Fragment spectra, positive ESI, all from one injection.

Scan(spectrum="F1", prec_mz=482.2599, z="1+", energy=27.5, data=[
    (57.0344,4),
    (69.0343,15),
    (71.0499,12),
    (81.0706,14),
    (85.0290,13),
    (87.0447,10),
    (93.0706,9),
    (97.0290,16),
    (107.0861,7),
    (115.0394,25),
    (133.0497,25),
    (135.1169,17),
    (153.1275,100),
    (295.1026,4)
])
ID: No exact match. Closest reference: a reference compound, CC(O)C=CC1C(C)CC(OC2OC(COC3OCC(O)(CO)C3O)C(O)C(O)C2O)CC1(C)C ([M+NH4]+ 524.3065), shifted by -42.0470 (-C3H6). That gives C21H36O11 ([M+NH4]+). The link is tentative.
Annotated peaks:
- 57.0344 C3H5O+
- 69.0343 C4H5O+
- 81.0706 C6H9+
- 85.0290 C4H5O2+
- 87.0447 C4H7O2+
- 93.0706 C7H9+
- 97.0290 C5H5O2+
- 107.0861 C8H11+
- 115.0394 C5H7O3+
- 133.0497 C5H9O4+
- 135.1169 C10H15+
- 153.1275 C10H17O+
- 295.1026 C11H19O9+

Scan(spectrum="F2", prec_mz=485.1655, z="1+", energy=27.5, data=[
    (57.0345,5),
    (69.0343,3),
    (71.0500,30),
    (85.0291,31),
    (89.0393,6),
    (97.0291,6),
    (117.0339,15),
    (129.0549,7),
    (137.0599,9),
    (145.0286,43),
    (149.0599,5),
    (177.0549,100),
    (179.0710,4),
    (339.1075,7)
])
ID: Ion formula C22H29O12+; adduct and structure open. (p = 0.99).
Annotated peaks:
- 57.0345 C3H5O+
- 71.0500 C4H7O+
- 85.0291 C4H5O2+
- 89.0393 C7H5+
- 97.0291 C5H5O2+
- 117.0339 C8H5O+
- 129.0549 C6H9O3+
- 137.0599 C8H9O2+
- 145.0286 C9H5O2+
- 149.0599 C9H9O2+
- 177.0549 C10H9O3+
- 179.0710 C10H11O3+
- 339.1075 C16H19O8+

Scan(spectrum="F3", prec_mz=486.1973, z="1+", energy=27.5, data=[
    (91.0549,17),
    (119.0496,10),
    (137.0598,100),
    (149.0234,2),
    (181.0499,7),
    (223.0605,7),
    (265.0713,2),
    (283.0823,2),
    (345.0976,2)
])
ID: Tentative composition C22H32NO11+. (p = 0.79).
Annotated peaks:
- 91.0549 C7H7+
- 119.0496 C8H7O+
- 137.0598 C8H9O2+
- 181.0499 C9H9O4+
- 223.0605 C11H11O5+

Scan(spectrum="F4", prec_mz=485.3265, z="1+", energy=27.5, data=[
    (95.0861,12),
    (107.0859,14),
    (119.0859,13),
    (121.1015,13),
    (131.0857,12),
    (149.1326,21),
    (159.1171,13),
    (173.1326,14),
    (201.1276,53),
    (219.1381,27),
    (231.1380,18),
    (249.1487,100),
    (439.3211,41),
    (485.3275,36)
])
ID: Ion formula C30H45O5+; adduct and structure open. (p = 0.99).
Annotated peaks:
- 95.0861 C7H11+
- 107.0859 C8H11+
- 119.0859 C9H11+
- 121.1015 C9H13+
- 131.0857 C10H11+
- 149.1326 C11H17+
- 159.1171 C12H15+
- 173.1326 C13H17+
- 201.1276 C14H17O+
- 219.1381 C14H19O2+
- 231.1380 C15H19O2+
- 249.1487 C15H21O3+
- 439.3211 C29H43O3+ (loss of CH2O2)
- 485.3275 C30H45O5+ precursor
Structure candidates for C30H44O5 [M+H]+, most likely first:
- CC1(C(=O)O)CCC2(C)CCC3(C)C(=CC(=O)C4C5(C)CCC(=O)OC(C)(C)C5CCC43C)C2C1 (8%)
- C=C(C)C1CCC2(C)C(C(=O)C=C3C4CC(C)(C(=O)O)CCC4(C)CCC32C)C1(C)CCC(=O)O (7%)
- none of these (85%)

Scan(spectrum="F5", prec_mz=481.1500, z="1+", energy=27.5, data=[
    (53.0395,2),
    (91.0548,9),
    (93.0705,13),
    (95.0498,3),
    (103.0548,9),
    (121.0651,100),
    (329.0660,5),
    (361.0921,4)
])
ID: The ion is best explained as C26H25O9+.
Annotated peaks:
- 91.0548 C7H7+
- 93.0705 C7H9+
- 103.0548 C8H7+
- 121.0651 C8H9O+
- 329.0660 C17H13O7+

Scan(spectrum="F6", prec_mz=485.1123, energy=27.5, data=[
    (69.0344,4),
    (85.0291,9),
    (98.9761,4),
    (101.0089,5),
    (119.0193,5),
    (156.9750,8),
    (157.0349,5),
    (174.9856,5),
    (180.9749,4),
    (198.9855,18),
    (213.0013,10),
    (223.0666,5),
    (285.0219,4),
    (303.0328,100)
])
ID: Unassigned.

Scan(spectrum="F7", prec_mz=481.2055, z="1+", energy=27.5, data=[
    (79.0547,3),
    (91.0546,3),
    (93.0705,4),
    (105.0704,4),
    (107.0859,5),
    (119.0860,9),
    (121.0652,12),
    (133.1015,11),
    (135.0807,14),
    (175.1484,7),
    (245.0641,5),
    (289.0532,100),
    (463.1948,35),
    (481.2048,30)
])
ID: Likely formula C22H34O10 ([M+Na]+, ion C22H34NaO10+). (p = 0.94).
Annotated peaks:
- 93.0705 C7H9+
- 105.0704 C8H9+
- 107.0859 C8H11+
- 119.0860 C9H11+
- 121.0652 C8H9O+
- 133.1015 C10H13+
- 135.0807 C9H11O+
- 175.1484 C13H19+
- 245.0641 C8H14NaO7+
- 289.0532 C9H14NaO9+
- 463.1948 C22H32NaO9+ (loss of H2O)
- 481.2048 C22H34NaO10+ precursor

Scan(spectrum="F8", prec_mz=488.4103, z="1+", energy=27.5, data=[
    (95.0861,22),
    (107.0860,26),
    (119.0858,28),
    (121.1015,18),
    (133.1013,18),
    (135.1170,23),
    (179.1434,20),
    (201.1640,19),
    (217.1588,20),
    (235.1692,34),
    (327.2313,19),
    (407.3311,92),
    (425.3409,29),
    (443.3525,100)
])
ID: Ion formula C31H54NO3+; adduct and structure open. (p = 1.00).
Annotated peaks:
- 95.0861 C7H11+
- 107.0860 C8H11+
- 119.0858 C9H11+
- 121.1015 C9H13+
- 133.1013 C10H13+
- 135.1170 C10H15+
- 179.1434 C12H19O+
- 201.1640 C15H21+
- 217.1588 C15H21O+
- 235.1692 C15H23O2+
- 407.3311 C29H43O+ (loss of C2H11NO2)
- 443.3525 C29H47O3+ (loss of C2H7N)

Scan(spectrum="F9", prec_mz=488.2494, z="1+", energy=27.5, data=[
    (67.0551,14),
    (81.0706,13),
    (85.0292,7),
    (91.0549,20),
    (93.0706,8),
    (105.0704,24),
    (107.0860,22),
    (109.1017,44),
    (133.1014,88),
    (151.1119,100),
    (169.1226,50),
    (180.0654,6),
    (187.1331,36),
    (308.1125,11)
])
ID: Likely formula C23H34O10 ([M+NH4]+, ion C23H38NO10+). (p = 0.98).
Annotated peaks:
- 67.0551 C5H7+
- 81.0706 C6H9+
- 85.0292 C4H5O2+
- 91.0549 C7H7+
- 93.0706 C7H9+
- 105.0704 C8H9+
- 107.0860 C8H11+
- 109.1017 C8H13+
- 133.1014 C10H13+
- 151.1119 C10H15O+
- 169.1226 C10H17O2+
- 180.0654 C9H10NO3+
- 187.1331 C10H19O3+

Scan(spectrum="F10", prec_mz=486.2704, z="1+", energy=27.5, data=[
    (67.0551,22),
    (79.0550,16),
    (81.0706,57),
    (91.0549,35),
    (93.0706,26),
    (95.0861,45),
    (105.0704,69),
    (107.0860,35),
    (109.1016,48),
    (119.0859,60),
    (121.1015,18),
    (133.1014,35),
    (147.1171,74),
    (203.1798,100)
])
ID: Likely formula C24H36O9 ([M+NH4]+, ion C24H40NO9+). (p = 0.99).
Annotated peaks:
- 67.0551 C5H7+
- 79.0550 C6H7+
- 81.0706 C6H9+
- 91.0549 C7H7+
- 93.0706 C7H9+
- 95.0861 C7H11+
- 105.0704 C8H9+
- 107.0860 C8H11+
- 109.1016 C8H13+
- 119.0859 C9H11+
- 121.1015 C9H13+
- 133.1014 C10H13+
- 147.1171 C11H15+
- 203.1798 C15H23+

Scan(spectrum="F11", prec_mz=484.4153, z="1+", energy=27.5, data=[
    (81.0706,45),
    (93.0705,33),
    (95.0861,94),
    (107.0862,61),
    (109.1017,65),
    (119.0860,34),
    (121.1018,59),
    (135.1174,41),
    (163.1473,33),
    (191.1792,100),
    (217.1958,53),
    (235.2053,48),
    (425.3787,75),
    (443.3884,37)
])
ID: Ion formula C32H54NO2+; adduct and structure open. Likely class: Prenol lipids. (p = 0.97).
Annotated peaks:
- 81.0706 C6H9+
- 93.0705 C7H9+
- 95.0861 C7H11+
- 107.0862 C8H11+
- 109.1017 C8H13+
- 119.0860 C9H11+
- 121.1018 C9H13+
- 135.1174 C10H15+
- 191.1792 C14H23+
- 217.1958 C16H25+
- 235.2053 C16H27O+
- 425.3787 C30H49O+ (loss of C2H5NO)
- 443.3884 C30H51O2+ (loss of C2H3N)

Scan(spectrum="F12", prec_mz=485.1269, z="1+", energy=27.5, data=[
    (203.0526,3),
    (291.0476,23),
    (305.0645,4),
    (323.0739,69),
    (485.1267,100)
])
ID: Likely formula C19H26O13 ([M+Na]+, ion C19H26NaO13+). (p = 0.99).
Annotated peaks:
- 203.0526 C6H12NaO6+
- 291.0476 C12H12NaO7+
- 305.0645 C13H14NaO7+
- 323.0739 C13H16NaO8+
- 485.1267 C19H26NaO13+ precursor
Structure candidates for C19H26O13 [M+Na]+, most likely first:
- COC(=O)C1=COC(OC2OC(CO)C(O)C(O)C2O)C(=CCOC(C)=O)C1C(=O)OC (8%)
- COC(=O)C1=COC(OC2OC(CO)C(O)C(O)C2O)C2C1C(=O)CC2(O)COC(C)=O (in silico) (3%)
- none of these (89%)

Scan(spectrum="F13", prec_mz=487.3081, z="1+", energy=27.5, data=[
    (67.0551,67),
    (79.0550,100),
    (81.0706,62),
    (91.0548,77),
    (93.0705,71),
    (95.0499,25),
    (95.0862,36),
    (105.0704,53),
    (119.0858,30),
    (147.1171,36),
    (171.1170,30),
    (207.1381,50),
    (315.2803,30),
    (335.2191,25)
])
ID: Ion formula C29H43O6+; adduct and structure open. (p = 0.95).
Annotated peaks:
- 67.0551 C5H7+
- 79.0550 C6H7+
- 81.0706 C6H9+
- 91.0548 C7H7+
- 93.0705 C7H9+
- 95.0499 C6H7O+
- 95.0862 C7H11+
- 105.0704 C8H9+
- 119.0858 C9H11+
- 147.1171 C11H15+
- 171.1170 C13H15+
- 207.1381 C13H19O2+

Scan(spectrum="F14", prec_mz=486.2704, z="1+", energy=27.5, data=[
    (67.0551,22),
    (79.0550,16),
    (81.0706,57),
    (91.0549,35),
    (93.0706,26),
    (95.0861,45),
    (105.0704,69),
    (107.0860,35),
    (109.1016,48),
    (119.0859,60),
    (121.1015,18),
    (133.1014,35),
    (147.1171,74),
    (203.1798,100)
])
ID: Likely formula C24H36O9 ([M+NH4]+, ion C24H40NO9+). (p = 0.99).
Annotated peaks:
- 67.0551 C5H7+
- 79.0550 C6H7+
- 81.0706 C6H9+
- 91.0549 C7H7+
- 93.0706 C7H9+
- 95.0861 C7H11+
- 105.0704 C8H9+
- 107.0860 C8H11+
- 109.1016 C8H13+
- 119.0859 C9H11+
- 121.1015 C9H13+
- 133.1014 C10H13+
- 147.1171 C11H15+
- 203.1798 C15H23+

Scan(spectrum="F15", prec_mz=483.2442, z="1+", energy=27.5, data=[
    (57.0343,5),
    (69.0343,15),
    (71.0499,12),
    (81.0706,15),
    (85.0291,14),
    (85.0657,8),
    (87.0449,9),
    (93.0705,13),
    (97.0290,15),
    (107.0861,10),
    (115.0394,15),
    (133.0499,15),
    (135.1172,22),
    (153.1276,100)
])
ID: Ion formula C21H39O12+; adduct and structure open. (p = 1.00).
Annotated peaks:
- 57.0343 C3H5O+
- 69.0343 C4H5O+
- 71.0499 C4H7O+
- 81.0706 C6H9+
- 85.0291 C4H5O2+
- 85.0657 C5H9O+
- 87.0449 C4H7O2+
- 93.0705 C7H9+
- 97.0290 C5H5O2+
- 107.0861 C8H11+
- 115.0394 C5H7O3+
- 133.0499 C5H9O4+
- 135.1172 C10H15+
- 153.1276 C10H17O+

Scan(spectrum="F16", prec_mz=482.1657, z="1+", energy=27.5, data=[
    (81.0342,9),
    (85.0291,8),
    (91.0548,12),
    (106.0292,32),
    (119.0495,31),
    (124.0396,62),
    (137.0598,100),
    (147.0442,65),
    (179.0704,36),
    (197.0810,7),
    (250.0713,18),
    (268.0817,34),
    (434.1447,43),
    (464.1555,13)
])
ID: Ion formula C22H28NO11+; adduct and structure open. Likely class: Organooxygen compounds. (p = 1.00).
Annotated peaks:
- 81.0342 C5H5O+
- 85.0291 C4H5O2+
- 91.0548 C7H7+
- 106.0292 C6H4NO+
- 119.0495 C8H7O+
- 124.0396 C6H6NO2+
- 137.0598 C8H9O2+
- 147.0442 C9H7O2+
- 179.0704 C10H11O3+
- 197.0810 C10H13O4+
- 250.0713 C12H12NO5+
- 268.0817 C12H14NO6+
- 434.1447 C21H24NO9+ (loss of CH4O2)
- 464.1555 C22H26NO10+ (loss of H2O)

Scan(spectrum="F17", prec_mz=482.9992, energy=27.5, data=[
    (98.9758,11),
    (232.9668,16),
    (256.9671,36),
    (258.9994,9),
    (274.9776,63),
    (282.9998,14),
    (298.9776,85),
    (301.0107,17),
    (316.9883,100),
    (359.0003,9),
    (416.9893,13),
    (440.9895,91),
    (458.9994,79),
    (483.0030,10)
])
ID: No annotation.

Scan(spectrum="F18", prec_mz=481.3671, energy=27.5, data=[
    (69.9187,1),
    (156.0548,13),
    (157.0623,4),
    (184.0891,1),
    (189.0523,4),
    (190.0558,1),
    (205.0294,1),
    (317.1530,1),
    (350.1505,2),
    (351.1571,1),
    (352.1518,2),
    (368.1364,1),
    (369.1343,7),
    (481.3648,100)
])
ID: Unknown.

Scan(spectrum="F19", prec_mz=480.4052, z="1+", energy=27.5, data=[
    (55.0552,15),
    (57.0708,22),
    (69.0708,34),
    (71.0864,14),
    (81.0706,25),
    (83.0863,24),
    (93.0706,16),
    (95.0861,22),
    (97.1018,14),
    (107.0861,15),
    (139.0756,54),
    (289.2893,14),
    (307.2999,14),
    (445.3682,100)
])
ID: Likely formula C29H50O4 ([M+NH4]+, ion C29H54NO4+). (p = 0.99).
Annotated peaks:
- 55.0552 C4H7+
- 57.0708 C4H9+
- 69.0708 C5H9+
- 71.0864 C5H11+
- 81.0706 C6H9+
- 83.0863 C6H11+
- 93.0706 C7H9+
- 95.0861 C7H11+
- 97.1018 C7H13+
- 107.0861 C8H11+
- 139.0756 C8H11O2+
- 289.2893 C21H37+
- 307.2999 C21H39O+
- 445.3682 C29H49O3+ (loss of H2O + NH3)

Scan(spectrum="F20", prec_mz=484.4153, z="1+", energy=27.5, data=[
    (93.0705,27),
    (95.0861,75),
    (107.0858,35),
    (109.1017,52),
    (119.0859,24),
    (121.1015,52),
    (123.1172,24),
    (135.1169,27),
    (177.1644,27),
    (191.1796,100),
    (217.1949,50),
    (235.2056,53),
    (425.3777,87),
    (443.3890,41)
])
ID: Ion formula C32H54NO2+; adduct and structure open. (p = 0.97).
Annotated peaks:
- 93.0705 C7H9+
- 95.0861 C7H11+
- 107.0858 C8H11+
- 109.1017 C8H13+
- 119.0859 C9H11+
- 121.1015 C9H13+
- 123.1172 C9H15+
- 135.1169 C10H15+
- 177.1644 C13H21+
- 191.1796 C14H23+
- 217.1949 C16H25+
- 235.2056 C16H27O+
- 425.3777 C30H49O+ (loss of C2H5NO)
- 443.3890 C30H51O2+ (loss of C2H3N)

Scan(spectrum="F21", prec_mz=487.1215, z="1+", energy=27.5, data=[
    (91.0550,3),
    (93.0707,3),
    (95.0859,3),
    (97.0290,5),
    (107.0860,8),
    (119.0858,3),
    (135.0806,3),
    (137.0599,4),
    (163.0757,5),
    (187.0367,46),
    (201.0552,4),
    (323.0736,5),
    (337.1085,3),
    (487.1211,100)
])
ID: Ion formula C22H24NaO11+; adduct and structure open. (p = 0.91).
Annotated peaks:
- 91.0550 C7H7+
- 93.0707 C7H9+
- 95.0859 C7H11+
- 97.0290 C5H5O2+
- 107.0860 C8H11+
- 119.0858 C9H11+
- 135.0806 C9H11O+
- 137.0599 C8H9O2+
- 163.0757 C10H11O2+
- 187.0367 C9H8NaO3+
- 201.0552 C12H9O3+
- 323.0736 C13H16NaO8+
- 337.1085 C20H17O5+
- 487.1211 C22H24NaO11+ precursor

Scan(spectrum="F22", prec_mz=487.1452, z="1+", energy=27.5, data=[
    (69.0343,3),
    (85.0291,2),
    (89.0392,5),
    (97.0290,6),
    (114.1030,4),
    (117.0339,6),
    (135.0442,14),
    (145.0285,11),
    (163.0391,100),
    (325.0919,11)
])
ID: Ion formula C21H27O13+; adduct and structure open. Likely class: Cinnamic acids and derivatives. (p = 0.99).
Annotated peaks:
- 89.0392 C7H5+
- 97.0290 C5H5O2+
- 117.0339 C8H5O+
- 135.0442 C8H7O2+
- 145.0285 C9H5O2+
- 163.0391 C9H7O3+
- 325.0919 C15H17O8+

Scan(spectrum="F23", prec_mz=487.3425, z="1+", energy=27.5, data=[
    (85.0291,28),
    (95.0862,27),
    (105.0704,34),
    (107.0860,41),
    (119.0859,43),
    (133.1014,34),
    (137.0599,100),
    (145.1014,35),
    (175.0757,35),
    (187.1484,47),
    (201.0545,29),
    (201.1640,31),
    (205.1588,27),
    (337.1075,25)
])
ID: Ion formula C30H47O5+; adduct and structure open. (p = 1.00).
Annotated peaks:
- 85.0291 C4H5O2+
- 95.0862 C7H11+
- 105.0704 C8H9+
- 107.0860 C8H11+
- 119.0859 C9H11+
- 133.1014 C10H13+
- 137.0599 C8H9O2+
- 145.1014 C11H13+
- 175.0757 C11H11O2+
- 187.1484 C14H19+
- 201.0545 C12H9O3+
- 201.1640 C15H21+
- 205.1588 C14H21O+

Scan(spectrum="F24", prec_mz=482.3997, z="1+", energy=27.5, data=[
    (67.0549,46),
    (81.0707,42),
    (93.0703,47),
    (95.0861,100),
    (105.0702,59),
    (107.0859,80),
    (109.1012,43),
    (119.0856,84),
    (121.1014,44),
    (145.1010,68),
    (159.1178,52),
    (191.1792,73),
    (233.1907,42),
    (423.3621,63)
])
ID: Formula only (level 4): ion C32H52NO2+; adduct uncertain.
Annotated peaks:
- 67.0549 C5H7+
- 81.0707 C6H9+
- 93.0703 C7H9+
- 95.0861 C7H11+
- 105.0702 C8H9+
- 107.0859 C8H11+
- 109.1012 C8H13+
- 119.0856 C9H11+
- 121.1014 C9H13+
- 145.1010 C11H13+
- 159.1178 C12H15+
- 191.1792 C14H23+
- 233.1907 C16H25O+
- 423.3621 C30H47O+ (loss of C2H5NO)

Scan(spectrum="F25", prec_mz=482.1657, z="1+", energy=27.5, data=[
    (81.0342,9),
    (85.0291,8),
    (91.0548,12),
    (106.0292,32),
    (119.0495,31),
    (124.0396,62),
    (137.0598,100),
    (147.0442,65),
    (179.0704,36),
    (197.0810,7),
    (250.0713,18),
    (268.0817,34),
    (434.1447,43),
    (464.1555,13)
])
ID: Ion formula C22H28NO11+; adduct and structure open. Likely class: Organooxygen compounds. (p = 1.00).
Annotated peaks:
- 81.0342 C5H5O+
- 85.0291 C4H5O2+
- 91.0548 C7H7+
- 106.0292 C6H4NO+
- 119.0495 C8H7O+
- 124.0396 C6H6NO2+
- 137.0598 C8H9O2+
- 147.0442 C9H7O2+
- 179.0704 C10H11O3+
- 197.0810 C10H13O4+
- 250.0713 C12H12NO5+
- 268.0817 C12H14NO6+
- 434.1447 C21H24NO9+ (loss of CH4O2)
- 464.1555 C22H26NO10+ (loss of H2O)

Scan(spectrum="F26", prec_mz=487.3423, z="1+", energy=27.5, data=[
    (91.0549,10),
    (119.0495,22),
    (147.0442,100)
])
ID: Ion formula C30H47O5+; adduct and structure open. Likely class: Cinnamic acids and derivatives. (p = 0.98).
Annotated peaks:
- 91.0549 C7H7+
- 119.0495 C8H7O+
- 147.0442 C9H7O2+

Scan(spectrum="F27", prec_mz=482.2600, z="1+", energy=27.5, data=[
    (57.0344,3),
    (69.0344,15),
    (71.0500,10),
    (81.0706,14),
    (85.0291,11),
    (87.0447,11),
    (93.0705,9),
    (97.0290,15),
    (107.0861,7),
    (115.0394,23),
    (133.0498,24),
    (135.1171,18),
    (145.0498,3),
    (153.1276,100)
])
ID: Level 3: related to the [M+NH4]+ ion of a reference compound, CC(O)C=CC1C(C)CC(OC2OC(COC3OCC(O)(CO)C3O)C(O)C(O)C2O)CC1(C)C, with -C3H6 (-42.0470 Da). That gives C21H36O11 ([M+NH4]+). The scaffold is a hypothesis.
Annotated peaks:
- 57.0344 C3H5O+
- 69.0344 C4H5O+
- 81.0706 C6H9+
- 85.0291 C4H5O2+
- 87.0447 C4H7O2+
- 93.0705 C7H9+
- 97.0290 C5H5O2+
- 107.0861 C8H11+
- 115.0394 C5H7O3+
- 133.0498 C5H9O4+
- 135.1171 C10H15+
- 145.0498 C6H9O4+
- 153.1276 C10H17O+

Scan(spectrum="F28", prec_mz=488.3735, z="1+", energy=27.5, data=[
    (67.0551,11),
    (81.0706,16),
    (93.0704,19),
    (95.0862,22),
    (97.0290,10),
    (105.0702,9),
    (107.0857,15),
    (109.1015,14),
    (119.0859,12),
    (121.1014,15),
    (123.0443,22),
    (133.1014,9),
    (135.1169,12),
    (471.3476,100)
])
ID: Ion formula C30H50NO4+; adduct and structure open. Likely class: Prenol lipids. (p = 1.00).
Annotated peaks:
- 67.0551 C5H7+
- 81.0706 C6H9+
- 93.0704 C7H9+
- 95.0862 C7H11+
- 97.0290 C5H5O2+
- 105.0702 C8H9+
- 107.0857 C8H11+
- 109.1015 C8H13+
- 119.0859 C9H11+
- 121.1014 C9H13+
- 123.0443 C7H7O2+
- 133.1014 C10H13+
- 135.1169 C10H15+
- 471.3476 C30H47O4+ (loss of NH3)

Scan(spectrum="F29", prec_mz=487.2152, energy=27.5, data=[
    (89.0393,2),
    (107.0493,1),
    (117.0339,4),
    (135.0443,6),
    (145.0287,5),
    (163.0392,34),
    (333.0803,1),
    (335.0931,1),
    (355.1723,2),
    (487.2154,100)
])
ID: Not annotated.

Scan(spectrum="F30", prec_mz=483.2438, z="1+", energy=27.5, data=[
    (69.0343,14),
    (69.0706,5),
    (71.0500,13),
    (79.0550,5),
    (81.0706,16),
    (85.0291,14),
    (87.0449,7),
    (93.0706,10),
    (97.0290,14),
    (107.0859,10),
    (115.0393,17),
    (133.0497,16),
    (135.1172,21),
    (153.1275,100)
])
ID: Ion formula C21H39O12+; adduct and structure open. (p = 1.00).
Annotated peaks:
- 69.0343 C4H5O+
- 69.0706 C5H9+
- 71.0500 C4H7O+
- 79.0550 C6H7+
- 81.0706 C6H9+
- 85.0291 C4H5O2+
- 87.0449 C4H7O2+
- 93.0706 C7H9+
- 97.0290 C5H5O2+
- 107.0859 C8H11+
- 115.0393 C5H7O3+
- 133.0497 C5H9O4+
- 135.1172 C10H15+
- 153.1275 C10H17O+

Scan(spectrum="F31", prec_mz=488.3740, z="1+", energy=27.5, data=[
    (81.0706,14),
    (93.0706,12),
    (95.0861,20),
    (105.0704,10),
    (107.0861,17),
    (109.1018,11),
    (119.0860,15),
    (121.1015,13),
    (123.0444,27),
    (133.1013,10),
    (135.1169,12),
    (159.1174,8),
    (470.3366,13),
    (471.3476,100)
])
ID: Ion formula C30H50NO4+; adduct and structure open. (p = 1.00).
Annotated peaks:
- 81.0706 C6H9+
- 93.0706 C7H9+
- 95.0861 C7H11+
- 105.0704 C8H9+
- 107.0861 C8H11+
- 109.1018 C8H13+
- 119.0860 C9H11+
- 121.1015 C9H13+
- 123.0444 C7H7O2+
- 133.1013 C10H13+
- 135.1169 C10H15+
- 159.1174 C12H15+
- 471.3476 C30H47O4+ (loss of NH3)

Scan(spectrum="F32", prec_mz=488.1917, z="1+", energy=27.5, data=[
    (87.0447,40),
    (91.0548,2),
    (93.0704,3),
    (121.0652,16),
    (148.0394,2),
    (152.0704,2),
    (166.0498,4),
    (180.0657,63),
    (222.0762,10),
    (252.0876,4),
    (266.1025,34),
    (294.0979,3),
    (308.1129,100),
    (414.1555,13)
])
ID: Ion formula C25H30NO9+; adduct and structure open. (p = 0.97).
Annotated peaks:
- 87.0447 C4H7O2+
- 121.0652 C8H9O+
- 180.0657 C9H10NO3+
- 222.0762 C11H12NO4+
- 266.1025 C13H16NO5+
- 308.1129 C15H18NO6+
- 414.1555 C22H24NO7+ (loss of C3H6O2)

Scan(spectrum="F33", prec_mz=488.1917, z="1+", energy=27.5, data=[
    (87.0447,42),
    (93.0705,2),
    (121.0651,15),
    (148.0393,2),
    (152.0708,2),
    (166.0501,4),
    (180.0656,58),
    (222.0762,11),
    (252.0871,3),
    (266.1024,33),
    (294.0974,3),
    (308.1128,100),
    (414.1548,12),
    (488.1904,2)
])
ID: Ion formula C25H30NO9+; adduct and structure open. (p = 0.97).
Annotated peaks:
- 87.0447 C4H7O2+
- 121.0651 C8H9O+
- 166.0501 C8H8NO3+
- 180.0656 C9H10NO3+
- 222.0762 C11H12NO4+
- 266.1024 C13H16NO5+
- 308.1128 C15H18NO6+
- 414.1548 C22H24NO7+ (loss of C3H6O2)
- 488.1904 C25H30NO9+ precursor

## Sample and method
Species named by the depositors: Osmanthus fragrans
Acquired on: Q Exactive
Project: Reference metabolome of Osmanthus fragrans, several tissues, redundant spectra removed
